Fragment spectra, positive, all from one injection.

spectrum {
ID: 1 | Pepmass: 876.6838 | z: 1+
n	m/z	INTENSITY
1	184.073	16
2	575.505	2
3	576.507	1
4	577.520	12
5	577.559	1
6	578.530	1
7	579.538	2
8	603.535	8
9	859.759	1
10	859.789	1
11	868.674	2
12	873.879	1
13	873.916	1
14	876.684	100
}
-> [M+H]+ of PC O-44:6, C52H94NO7P (rule-based lipid annotation). Observed at 477 s.
Assigned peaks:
- 184.073 = C5H15NO4P+
- 575.505 = C37H67O4+
- 577.520 = C37H69O4+
- 577.559 = C38H73O3+
- 579.538 = C37H71O4+
- 603.535 = C39H71O4+
- 876.684 = C52H95NO7P+ (precursor)

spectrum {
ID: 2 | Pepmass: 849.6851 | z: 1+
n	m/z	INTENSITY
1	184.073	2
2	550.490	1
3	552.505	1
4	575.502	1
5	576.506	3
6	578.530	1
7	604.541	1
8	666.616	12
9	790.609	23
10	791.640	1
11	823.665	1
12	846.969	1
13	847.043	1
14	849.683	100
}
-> Lipid SM 43:2;O2 (C48H95N2O6P, [M+Na]+); chains and positions are not fixed. Observed at 479 s.
Assigned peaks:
- 790.609 = C45H86NNaO6P+ (C3H9N lost)
- 849.683 = C48H95N2NaO6P+ (precursor)

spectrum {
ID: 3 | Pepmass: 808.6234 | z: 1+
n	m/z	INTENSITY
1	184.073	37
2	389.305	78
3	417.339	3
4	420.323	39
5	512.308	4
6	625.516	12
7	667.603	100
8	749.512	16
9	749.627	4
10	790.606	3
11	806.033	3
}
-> Composition C47H87NO7P+; not identified further. Observed at 486 s.
Assigned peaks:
- 184.073 = C5H15NO4P+
- 389.305 = C25H41O3+
- 420.323 = C22H47NO4P+
- 625.516 = C34H74O7P+ (C13H13N lost)
- 667.603 = C45H79O3+ (C2H8NO4P lost)

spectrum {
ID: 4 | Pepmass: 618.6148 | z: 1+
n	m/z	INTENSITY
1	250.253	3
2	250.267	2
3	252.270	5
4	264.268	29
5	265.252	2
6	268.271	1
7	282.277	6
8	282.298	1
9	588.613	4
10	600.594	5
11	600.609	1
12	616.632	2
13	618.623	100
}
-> Ion C41H80NO2+, likely [M+H-H2O]+ of C41H81NO3; structure open. Observed at 491 s.
Assigned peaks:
- 250.253 = C17H32N+
- 252.270 = C17H34N+
- 264.268 = C18H34N+
- 265.252 = C18H33O+
- 618.623 = C41H80NO2+ (precursor)

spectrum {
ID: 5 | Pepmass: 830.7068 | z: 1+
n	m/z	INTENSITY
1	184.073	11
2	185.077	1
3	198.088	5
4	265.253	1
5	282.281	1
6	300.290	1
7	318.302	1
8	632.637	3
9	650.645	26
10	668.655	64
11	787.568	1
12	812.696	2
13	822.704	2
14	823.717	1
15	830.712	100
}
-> Ion C48H96NO9+, likely [M+H]+ of C48H95NO9; structure open. Observed at 491 s.
Assigned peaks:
- 184.073 = C9H12O4+•
- 632.637 = C42H82NO2+ (C6H14O7 lost)
- 650.645 = C42H84NO3+ (C6H12O6 lost)
- 668.655 = C42H86NO4+ (C6H10O5 lost)
- 830.712 = C48H96NO9+ (precursor)

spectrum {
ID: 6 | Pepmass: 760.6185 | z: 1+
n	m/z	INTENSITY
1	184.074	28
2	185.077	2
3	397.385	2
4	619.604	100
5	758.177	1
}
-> Composition C43H87NO7P+; not identified further. Observed at 497 s.
Assigned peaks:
- 184.074 = C5H15NO4P+
- 619.604 = C41H79O3+ (C2H8NO4P lost)

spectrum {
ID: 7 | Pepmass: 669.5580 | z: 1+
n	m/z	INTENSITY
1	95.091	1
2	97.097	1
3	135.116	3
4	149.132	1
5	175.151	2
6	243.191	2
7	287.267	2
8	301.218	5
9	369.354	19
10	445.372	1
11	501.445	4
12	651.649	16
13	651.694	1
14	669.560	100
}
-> Composition C42H78KO3+; not identified further. Another ion of the same compound would help confirm this. Observed at 513 s.
Assigned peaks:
- 135.116 = C10H15+
- 369.354 = C27H45+
- 501.445 = C32H62KO+ (C10H16O2 lost)
- 669.560 = C42H78KO3+ (precursor)

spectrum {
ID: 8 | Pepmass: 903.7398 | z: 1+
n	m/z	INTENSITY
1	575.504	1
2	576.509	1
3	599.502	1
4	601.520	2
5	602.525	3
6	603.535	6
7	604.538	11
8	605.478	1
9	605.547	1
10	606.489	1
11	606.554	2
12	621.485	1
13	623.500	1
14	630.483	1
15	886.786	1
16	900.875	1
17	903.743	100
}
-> Ion formula probably C57H100NaO6+. Observed at 520 s.
Assigned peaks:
- 605.547 = C37H74NaO4+
- 623.500 = C39H68NaO4+
- 903.743 = C57H100NaO6+ (precursor)

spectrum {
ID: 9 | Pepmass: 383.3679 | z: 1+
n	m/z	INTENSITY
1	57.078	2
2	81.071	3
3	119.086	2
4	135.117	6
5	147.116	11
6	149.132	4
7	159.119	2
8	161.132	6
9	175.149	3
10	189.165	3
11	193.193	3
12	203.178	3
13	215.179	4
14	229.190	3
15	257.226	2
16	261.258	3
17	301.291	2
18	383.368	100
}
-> Composition C28H47+; not identified further. Observed at 523 s.
Assigned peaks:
- 119.086 = C9H11+
- 135.117 = C10H15+
- 147.116 = C11H15+
- 149.132 = C11H17+
- 161.132 = C12H17+
- 175.149 = C13H19+
- 215.179 = C16H23+ (C12H24 lost)
- 257.226 = C19H29+ (C9H18 lost)
- 261.258 = C19H33+ (C9H14 lost)
- 301.291 = C22H37+ (C6H10 lost)
- 383.368 = C28H47+ (precursor)
Candidates, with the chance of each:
- Campesterol, CC(C)C(C)CCC(C)C1CCC2C3CC=C4CC(O)CCC4(C)C3CCC12C as [M+H-H2O]+: 30%
- 6alpha-hydroxycampestanol, CC(C)C(C)CCC(C)C1CCC2C3CC(O)C4CC(O)CCC4(C)C3CCC12C as [M+H-2H2O]+: 4%
- other: 66%

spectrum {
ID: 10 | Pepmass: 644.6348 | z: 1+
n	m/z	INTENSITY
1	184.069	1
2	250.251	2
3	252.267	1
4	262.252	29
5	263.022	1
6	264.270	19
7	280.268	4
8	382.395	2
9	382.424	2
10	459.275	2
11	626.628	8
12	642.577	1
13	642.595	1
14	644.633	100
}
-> Fragments are those of a ceramide. Mass fits Cer 43:2;O2, C43H83NO3, as [M+H-H2O]+. Observed at 523 s.
Assigned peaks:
- 262.252 = C18H32N+
- 264.270 = C18H34N+
- 626.628 = C43H80NO+ (H2O lost)
- 644.633 = C43H82NO2+ (precursor)

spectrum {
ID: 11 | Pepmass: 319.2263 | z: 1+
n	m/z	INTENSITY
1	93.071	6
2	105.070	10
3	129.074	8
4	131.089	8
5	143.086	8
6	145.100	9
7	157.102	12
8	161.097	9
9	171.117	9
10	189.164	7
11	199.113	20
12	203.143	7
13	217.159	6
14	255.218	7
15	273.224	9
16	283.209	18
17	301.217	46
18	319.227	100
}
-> Composition C20H31O3+; not identified further. Observed at 525 s.
Assigned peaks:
- 105.070 = C8H9+
- 143.086 = C11H11+ (C9H20O3 lost)
- 157.102 = C12H13+ (C8H18O3 lost)
- 161.097 = C11H13O+ (C9H18O2 lost)
- 171.117 = C13H15+ (C7H16O3 lost)
- 189.164 = C14H21+ (C6H10O3 lost)
- 203.143 = C14H19O+ (C6H12O2 lost)
- 217.159 = C15H21O+ (C5H10O2 lost)
- 301.217 = C20H29O2+ (H2O lost)
- 319.227 = C20H31O3+ (precursor)

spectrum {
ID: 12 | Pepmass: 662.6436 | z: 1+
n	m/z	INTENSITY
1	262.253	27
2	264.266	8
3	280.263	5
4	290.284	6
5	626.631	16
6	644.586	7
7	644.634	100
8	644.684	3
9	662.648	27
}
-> Ion C43H84NO3+, likely [M+H]+ of C43H83NO3; structure open. Observed at 528 s.
Assigned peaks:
- 262.253 = C18H32N+
- 280.263 = C18H34NO+
- 290.284 = C20H36N+
- 644.634 = C43H82NO2+ (H2O lost)
- 662.648 = C43H84NO3+ (precursor)

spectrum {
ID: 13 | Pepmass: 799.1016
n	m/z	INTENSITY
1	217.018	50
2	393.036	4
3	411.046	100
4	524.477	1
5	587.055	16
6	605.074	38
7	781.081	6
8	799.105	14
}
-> Unknown. Observed at 529 s.

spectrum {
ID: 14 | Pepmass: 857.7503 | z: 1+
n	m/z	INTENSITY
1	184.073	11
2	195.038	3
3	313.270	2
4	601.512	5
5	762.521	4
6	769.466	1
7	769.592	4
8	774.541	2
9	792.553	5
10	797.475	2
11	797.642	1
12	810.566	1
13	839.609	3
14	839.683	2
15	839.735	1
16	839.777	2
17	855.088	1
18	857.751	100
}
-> Level 3: SM 45:1;O2 | C50H101N2O6P | [M+H]+. Observed at 535 s.
Assigned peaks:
- 184.073 = C5H15NO4P+
- 839.735 = C50H100N2O5P+ (H2O lost)
- 857.751 = C50H102N2O6P+ (precursor)

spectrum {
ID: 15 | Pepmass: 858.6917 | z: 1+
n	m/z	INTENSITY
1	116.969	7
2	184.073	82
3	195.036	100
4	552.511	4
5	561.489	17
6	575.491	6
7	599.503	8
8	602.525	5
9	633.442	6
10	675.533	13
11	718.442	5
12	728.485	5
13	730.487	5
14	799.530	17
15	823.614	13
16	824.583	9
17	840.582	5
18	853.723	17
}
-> Level 3: PC 41:1 | C49H96NO8P | [M+H]+. Observed at 546 s.
Assigned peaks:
- 184.073 = C5H15NO4P+
- 561.489 = C36H65O4+
- 602.525 = C35H73NO4P+
- 675.533 = C38H76O7P+ (C11H21NO lost)

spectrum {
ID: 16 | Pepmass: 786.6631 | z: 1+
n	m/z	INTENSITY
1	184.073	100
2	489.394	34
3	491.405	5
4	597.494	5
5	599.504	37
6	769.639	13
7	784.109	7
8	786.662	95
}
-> Level 3: TG 46:5 | C49H84O6 | [M+NH4]+. Observed at 552 s.
Assigned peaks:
- 489.394 = C31H53O4+
- 599.504 = C39H67O4+ (C10H21NO2 lost)
- 769.639 = C49H85O6+ (NH3 lost)
- 786.662 = C49H88NO6+ (precursor)

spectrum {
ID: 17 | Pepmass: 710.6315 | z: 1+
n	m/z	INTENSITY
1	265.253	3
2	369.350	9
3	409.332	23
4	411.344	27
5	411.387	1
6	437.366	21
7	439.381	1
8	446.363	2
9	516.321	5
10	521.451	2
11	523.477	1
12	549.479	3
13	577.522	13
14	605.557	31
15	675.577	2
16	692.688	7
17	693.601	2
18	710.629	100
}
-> Composition C43H84NO6+; not identified further. Observed at 554 s.
Assigned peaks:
- 265.253 = C18H33O+
- 409.332 = C25H45O4+
- 437.366 = C27H49O4+
- 549.479 = C34H63NO4+•
- 577.522 = C37H69O4+ (C6H15NO2 lost)
- 605.557 = C42H71NO+•
- 693.601 = C43H81O6+ (NH3 lost)
- 710.629 = C43H84NO6+ (precursor)

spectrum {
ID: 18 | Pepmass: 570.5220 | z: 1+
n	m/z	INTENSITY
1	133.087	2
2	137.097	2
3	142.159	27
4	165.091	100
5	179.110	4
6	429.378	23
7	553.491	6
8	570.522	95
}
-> Composition C38H68NO2+; not identified further. Class: Prenol lipids. Observed at 555 s.
Assigned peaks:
- 142.159 = C9H20N+
- 165.091 = C10H13O2+
- 570.522 = C38H68NO2+ (precursor)

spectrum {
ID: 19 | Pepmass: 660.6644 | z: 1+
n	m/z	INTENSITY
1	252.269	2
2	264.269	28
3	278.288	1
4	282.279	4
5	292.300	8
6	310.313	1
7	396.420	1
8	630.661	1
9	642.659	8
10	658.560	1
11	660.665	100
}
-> Lipid: Cer 18:1;O2/26:0 (C44H87NO3, [M+H-H2O]+). Double-bond positions are not determined. Observed at 556 s.
Assigned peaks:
- 252.269 = C17H34N+
- 264.269 = C18H34N+
- 282.279 = C18H36NO+
- 292.300 = C20H38N+
- 642.659 = C44H84NO+ (H2O lost)
- 660.665 = C44H86NO2+ (precursor)

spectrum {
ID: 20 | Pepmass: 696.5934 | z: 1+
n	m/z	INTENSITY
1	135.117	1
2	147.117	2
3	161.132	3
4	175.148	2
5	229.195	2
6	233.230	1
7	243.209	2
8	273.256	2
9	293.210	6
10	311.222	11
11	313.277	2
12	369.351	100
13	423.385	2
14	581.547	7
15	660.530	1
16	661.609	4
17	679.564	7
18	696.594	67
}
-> Ion C45H78NO4+, likely [M+NH4]+ of C45H74O4; structure open. Class: Steroids and steroid derivatives. Observed at 556 s.
Assigned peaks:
- 311.222 = C18H31O4+
- 369.351 = C27H45+
- 679.564 = C45H75O4+ (NH3 lost)
- 696.594 = C45H78NO4+ (precursor)

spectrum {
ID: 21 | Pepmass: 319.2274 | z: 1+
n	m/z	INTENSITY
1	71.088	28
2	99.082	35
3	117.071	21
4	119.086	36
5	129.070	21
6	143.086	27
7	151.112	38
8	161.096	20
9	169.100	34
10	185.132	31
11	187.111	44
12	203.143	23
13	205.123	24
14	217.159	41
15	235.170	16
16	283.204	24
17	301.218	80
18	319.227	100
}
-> Composition C20H31O3+; not identified further. Observed at 563 s.
Assigned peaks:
- 117.071 = C9H9+
- 119.086 = C9H11+
- 129.070 = C10H9+ (C10H22O3 lost)
- 143.086 = C11H11+ (C9H20O3 lost)
- 151.112 = C10H15O+ (C10H16O2 lost)
- 161.096 = C11H13O+ (C9H18O2 lost)
- 185.132 = C14H17+ (C6H14O3 lost)
- 187.111 = C13H15O+ (C7H16O2 lost)
- 203.143 = C14H19O+ (C6H12O2 lost)
- 205.123 = C13H17O2+ (C7H14O lost)
- 217.159 = C15H21O+ (C5H10O2 lost)
- 235.170 = C15H23O2+ (C5H8O lost)
- 283.204 = C20H27O+ (2 H2O lost)
- 301.218 = C20H29O2+ (H2O lost)
- 319.227 = C20H31O3+ (precursor)

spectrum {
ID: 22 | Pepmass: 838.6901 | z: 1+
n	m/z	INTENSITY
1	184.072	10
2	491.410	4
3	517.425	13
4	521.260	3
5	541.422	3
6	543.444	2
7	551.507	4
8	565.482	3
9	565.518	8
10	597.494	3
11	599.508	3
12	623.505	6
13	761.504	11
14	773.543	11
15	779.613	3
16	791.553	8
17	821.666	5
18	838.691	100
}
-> Formula only (level 4): ion C53H92NO6+; adduct uncertain. Observed at 567 s.
Assigned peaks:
- 184.072 = C9H12O4+•
- 491.410 = C31H55O4+
- 517.425 = C33H57O4+
- 543.444 = C35H59O4+
- 565.482 = C35H65O5+
- 565.518 = C36H69O4+
- 599.508 = C39H67O4+
- 623.505 = C41H67O4+
- 821.666 = C53H89O6+ (NH3 lost)
- 838.691 = C53H92NO6+ (precursor)

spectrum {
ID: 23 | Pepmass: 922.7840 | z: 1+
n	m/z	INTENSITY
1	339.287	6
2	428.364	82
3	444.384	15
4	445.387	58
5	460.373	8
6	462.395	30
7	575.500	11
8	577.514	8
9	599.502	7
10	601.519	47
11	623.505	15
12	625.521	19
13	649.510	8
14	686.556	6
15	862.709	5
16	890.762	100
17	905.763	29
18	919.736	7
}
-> Composition C59H104NO6+; not identified further. Observed at 567 s.
Assigned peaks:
- 428.364 = C29H48O2+•
- 444.384 = C29H50NO2+
- 445.387 = C26H53O5+
- 462.395 = C29H52NO3+
- 599.502 = C39H67O4+
- 601.519 = C39H69O4+
- 623.505 = C41H67O4+
- 625.521 = C41H69O4+
- 890.762 = C58H100NO5+ (CH4O lost)
- 905.763 = C59H101O6+ (NH3 lost)

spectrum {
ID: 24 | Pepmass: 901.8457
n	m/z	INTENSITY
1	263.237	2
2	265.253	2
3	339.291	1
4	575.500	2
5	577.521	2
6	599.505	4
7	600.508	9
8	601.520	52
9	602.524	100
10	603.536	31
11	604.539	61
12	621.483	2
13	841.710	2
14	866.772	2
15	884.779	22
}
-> Unassigned. Observed at 570 s.

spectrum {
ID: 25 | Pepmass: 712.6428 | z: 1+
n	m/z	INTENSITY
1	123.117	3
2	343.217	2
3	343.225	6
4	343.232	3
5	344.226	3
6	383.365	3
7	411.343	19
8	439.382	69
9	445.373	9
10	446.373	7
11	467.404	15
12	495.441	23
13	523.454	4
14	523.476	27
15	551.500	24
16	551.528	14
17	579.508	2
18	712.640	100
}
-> Level 4: C43H86NO6+. Observed at 571 s.
Assigned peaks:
- 123.117 = C9H15+
- 495.441 = C31H59O4+
- 523.476 = C33H63O4+ (C10H23NO2 lost)
- 712.640 = C43H86NO6+ (precursor)

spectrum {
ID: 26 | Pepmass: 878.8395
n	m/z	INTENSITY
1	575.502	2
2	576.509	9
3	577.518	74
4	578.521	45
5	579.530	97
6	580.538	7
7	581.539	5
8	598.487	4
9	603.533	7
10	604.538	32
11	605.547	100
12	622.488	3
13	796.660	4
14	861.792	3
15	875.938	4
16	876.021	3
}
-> No confident match or formula. Observed at 576 s.

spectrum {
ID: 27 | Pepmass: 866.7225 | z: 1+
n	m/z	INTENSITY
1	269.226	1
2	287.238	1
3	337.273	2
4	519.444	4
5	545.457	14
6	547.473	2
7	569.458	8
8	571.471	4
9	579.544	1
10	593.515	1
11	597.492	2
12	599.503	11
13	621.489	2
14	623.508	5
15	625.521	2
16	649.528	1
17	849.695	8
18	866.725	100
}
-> Composition C55H96NO6+; not identified further. Observed at 584 s.
Assigned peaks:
- 269.226 = C20H29+
- 287.238 = C20H31O+
- 337.273 = C21H37O3+
- 545.457 = C35H61O4+
- 547.473 = C35H63O4+
- 569.458 = C37H61O4+
- 571.471 = C37H63O4+
- 593.515 = C37H69O5+
- 597.492 = C39H65O4+
- 599.503 = C39H67O4+
- 621.489 = C41H65O4+
- 623.508 = C41H67O4+
- 625.521 = C41H69O4+
- 849.695 = C55H93O6+ (NH3 lost)
- 866.725 = C55H96NO6+ (precursor)

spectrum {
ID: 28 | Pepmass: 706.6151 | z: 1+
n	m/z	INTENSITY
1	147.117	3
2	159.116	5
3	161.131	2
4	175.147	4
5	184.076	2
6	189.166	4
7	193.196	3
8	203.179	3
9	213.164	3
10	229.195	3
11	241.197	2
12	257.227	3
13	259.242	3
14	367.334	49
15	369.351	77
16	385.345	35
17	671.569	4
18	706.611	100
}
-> Lipid CE 20:4;O (C47H76O3, [M+NH4]+); chains and positions are not fixed. Observed at 586 s.
Assigned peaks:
- 147.117 = C11H15+
- 159.116 = C12H15+
- 229.195 = C17H25+
- 367.334 = C27H43+
- 369.351 = C27H45+
- 385.345 = C27H45O+
- 706.611 = C47H80NO3+ (precursor)

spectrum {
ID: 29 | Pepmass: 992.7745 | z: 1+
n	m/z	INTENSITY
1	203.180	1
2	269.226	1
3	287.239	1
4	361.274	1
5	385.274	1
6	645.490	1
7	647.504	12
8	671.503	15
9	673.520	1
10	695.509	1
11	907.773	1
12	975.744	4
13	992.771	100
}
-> Level 3: TG 62:14 | C65H98O6 | [M+NH4]+. Observed at 587 s.
Assigned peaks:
- 203.180 = C15H23+
- 269.226 = C20H29+
- 287.239 = C20H31O+
- 361.274 = C23H37O3+
- 385.274 = C25H37O3+
- 645.490 = C43H65O4+
- 647.504 = C43H67O4+
- 671.503 = C45H67O4+
- 673.520 = C45H69O4+
- 695.509 = C47H67O4+
- 975.744 = C65H99O6+ (NH3 lost)
- 992.771 = C65H102NO6+ (precursor)

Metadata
Species named by the depositors: Homo sapiens/Rattus norvegicus
Method: QTOF positive mode
Study: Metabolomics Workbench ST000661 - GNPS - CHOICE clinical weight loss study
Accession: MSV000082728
